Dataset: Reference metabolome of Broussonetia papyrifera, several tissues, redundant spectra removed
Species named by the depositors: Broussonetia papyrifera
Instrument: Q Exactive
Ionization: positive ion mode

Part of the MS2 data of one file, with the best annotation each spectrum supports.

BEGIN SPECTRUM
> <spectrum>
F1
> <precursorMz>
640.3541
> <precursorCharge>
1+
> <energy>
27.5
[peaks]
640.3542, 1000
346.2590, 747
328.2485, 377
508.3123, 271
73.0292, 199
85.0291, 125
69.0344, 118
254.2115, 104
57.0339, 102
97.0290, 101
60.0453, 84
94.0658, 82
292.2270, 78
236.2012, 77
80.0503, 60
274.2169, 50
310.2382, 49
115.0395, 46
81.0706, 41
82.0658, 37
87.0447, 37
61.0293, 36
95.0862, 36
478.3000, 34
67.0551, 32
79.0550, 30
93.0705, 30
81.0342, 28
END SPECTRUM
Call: Composition C29H54NO14+; not identified further.

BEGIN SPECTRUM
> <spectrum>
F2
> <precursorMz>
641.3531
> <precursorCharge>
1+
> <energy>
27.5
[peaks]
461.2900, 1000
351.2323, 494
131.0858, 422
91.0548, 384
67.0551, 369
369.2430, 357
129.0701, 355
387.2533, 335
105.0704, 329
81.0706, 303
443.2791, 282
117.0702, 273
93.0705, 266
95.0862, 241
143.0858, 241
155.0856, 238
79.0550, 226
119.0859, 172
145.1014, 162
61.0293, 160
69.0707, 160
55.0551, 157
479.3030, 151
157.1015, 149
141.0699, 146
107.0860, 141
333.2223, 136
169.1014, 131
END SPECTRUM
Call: Composition C33H53O12+; not identified further.

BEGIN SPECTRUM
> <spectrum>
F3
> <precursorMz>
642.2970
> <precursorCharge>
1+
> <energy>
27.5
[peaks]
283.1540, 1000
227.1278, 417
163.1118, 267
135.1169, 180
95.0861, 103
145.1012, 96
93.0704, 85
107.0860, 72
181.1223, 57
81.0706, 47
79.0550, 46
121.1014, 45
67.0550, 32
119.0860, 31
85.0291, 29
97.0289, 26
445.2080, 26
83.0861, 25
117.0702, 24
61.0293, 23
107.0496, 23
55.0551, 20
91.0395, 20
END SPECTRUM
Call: Likely formula C27H44O16 ([M+NH4]+, ion C27H48NO16+).

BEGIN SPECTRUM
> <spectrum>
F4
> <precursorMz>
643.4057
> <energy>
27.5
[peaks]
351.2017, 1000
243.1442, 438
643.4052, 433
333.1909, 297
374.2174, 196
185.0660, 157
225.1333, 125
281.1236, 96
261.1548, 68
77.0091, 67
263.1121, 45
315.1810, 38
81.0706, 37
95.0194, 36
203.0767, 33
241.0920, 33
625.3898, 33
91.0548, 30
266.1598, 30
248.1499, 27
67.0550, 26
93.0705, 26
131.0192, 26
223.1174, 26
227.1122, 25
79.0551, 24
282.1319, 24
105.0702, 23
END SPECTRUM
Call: Unknown.

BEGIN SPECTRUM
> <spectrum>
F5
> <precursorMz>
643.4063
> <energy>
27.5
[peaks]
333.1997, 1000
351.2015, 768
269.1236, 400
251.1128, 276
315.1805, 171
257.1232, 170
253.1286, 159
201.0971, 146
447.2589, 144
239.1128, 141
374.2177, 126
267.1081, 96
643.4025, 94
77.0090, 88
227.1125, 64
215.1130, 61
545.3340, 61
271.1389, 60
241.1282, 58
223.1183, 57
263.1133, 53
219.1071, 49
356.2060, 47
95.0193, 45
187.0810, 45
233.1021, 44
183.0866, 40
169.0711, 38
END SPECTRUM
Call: Unassigned.

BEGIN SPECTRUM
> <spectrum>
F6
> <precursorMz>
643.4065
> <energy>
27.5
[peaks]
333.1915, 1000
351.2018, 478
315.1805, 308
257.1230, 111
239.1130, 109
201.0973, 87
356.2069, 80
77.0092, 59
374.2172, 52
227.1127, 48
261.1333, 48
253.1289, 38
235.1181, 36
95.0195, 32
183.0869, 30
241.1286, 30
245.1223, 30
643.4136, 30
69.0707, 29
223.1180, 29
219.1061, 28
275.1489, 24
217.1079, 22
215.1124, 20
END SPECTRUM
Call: No annotation.

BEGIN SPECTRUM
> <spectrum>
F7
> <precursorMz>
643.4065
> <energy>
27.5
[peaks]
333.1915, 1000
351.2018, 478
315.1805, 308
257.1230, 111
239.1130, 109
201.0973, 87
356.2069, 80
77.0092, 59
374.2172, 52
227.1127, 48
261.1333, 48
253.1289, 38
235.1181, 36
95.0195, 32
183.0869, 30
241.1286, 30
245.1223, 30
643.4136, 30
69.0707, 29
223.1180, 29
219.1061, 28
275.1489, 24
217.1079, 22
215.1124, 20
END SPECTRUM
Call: No confident match or formula.

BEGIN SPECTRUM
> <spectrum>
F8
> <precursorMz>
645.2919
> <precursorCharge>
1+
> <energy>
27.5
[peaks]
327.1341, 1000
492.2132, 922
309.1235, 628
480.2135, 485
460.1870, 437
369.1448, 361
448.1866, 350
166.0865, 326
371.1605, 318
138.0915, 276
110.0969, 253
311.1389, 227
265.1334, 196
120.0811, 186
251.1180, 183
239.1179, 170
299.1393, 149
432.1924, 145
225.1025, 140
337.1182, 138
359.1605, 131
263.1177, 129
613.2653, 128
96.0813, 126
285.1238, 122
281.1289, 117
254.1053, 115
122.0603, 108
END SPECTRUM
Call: Likely formula C35H40N4O8 ([M+H]+, ion C35H41N4O8+). Class: Tetrapyrroles and derivatives.
Ranked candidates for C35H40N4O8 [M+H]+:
  C=CC1=C(C)C(CC2=NC(=C3c4[nH]c(Cc5[nH]c(C=O)c(C)c5CCO)c(C)c4C(=O)C3C(=O)OC)C(CCC(=O)O)C2C)NC1=O, p=0.30
  none of these, p=0.70

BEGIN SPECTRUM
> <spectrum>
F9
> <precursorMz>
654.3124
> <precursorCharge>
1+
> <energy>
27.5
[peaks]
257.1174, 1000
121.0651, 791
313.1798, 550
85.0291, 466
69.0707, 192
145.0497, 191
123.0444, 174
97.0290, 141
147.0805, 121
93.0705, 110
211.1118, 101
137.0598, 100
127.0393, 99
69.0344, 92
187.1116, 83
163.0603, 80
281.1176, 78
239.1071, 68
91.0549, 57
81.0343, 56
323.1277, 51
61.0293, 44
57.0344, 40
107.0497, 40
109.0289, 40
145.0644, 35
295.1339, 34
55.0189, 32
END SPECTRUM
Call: Likely formula C32H44O13 ([M+NH4]+, ion C32H48NO13+). Class: Stilbenes.

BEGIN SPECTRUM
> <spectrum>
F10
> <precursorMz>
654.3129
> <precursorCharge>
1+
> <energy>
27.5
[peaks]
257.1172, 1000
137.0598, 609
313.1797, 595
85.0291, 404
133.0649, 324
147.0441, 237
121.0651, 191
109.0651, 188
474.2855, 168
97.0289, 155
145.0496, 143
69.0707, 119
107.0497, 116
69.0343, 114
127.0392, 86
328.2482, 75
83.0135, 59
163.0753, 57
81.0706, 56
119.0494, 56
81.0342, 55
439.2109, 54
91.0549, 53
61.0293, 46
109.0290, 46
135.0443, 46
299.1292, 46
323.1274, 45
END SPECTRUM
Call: Likely formula C32H44O13 ([M+NH4]+, ion C32H48NO13+). Class: Stilbenes.

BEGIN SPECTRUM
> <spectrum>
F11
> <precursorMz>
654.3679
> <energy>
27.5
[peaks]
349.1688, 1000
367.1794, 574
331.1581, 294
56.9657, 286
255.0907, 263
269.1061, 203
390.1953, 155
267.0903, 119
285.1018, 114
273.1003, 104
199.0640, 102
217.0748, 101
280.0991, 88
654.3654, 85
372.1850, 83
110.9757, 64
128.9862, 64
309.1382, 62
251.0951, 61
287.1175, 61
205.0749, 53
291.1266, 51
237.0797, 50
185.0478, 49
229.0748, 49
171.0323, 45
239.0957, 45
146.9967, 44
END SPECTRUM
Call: Unknown.

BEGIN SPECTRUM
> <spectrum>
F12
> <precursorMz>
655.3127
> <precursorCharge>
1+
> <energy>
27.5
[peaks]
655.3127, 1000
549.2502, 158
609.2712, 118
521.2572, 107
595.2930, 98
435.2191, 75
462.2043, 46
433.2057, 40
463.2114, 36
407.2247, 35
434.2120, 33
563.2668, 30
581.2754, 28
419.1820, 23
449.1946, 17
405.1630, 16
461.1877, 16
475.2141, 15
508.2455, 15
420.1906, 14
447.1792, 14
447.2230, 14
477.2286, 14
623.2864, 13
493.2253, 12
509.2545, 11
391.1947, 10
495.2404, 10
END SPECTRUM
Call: Likely formula C37H42N4O7 ([M+H]+, ion C37H43N4O7+). Class: Tetrapyrroles and derivatives.
